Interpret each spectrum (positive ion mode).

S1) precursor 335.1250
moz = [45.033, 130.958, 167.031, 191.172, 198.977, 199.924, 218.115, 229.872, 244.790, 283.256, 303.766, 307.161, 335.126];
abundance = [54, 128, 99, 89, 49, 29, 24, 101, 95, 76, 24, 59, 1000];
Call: Unassigned.

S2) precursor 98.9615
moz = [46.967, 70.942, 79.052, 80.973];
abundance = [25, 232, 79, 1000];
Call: No confident match or formula.

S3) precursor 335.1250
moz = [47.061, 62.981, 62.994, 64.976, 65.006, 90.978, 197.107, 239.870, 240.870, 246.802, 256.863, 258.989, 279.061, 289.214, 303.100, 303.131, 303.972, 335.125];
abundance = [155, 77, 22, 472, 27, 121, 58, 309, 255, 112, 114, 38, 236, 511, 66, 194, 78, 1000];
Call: No confident match or formula.

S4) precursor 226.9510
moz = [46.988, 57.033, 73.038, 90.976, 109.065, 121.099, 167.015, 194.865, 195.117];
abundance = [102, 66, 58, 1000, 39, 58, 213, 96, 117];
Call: No annotation.

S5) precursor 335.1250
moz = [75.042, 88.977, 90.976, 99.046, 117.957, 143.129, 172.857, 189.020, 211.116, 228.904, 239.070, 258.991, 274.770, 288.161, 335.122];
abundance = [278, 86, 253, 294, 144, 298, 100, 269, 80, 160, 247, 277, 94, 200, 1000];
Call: No annotation.

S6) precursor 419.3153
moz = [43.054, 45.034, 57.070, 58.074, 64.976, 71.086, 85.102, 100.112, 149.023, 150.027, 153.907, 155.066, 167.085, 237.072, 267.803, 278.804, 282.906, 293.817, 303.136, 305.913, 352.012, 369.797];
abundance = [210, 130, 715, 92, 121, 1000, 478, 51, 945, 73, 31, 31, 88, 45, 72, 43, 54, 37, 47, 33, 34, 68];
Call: Ion C26H43O4+; neutral C26H42O4, RDBE 6; structure open.
Assigned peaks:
m/z 43.054 C3H7+
m/z 45.034 C2H5O+
m/z 57.070 C4H9+
m/z 71.086 C5H11+
m/z 85.102 C6H13+
m/z 149.023 C8H5O3+
m/z 167.085 C13H11+

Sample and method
Organism or sample type: Homo sapiens
Instrument: 6545 Q-TOF LC/MS
Project: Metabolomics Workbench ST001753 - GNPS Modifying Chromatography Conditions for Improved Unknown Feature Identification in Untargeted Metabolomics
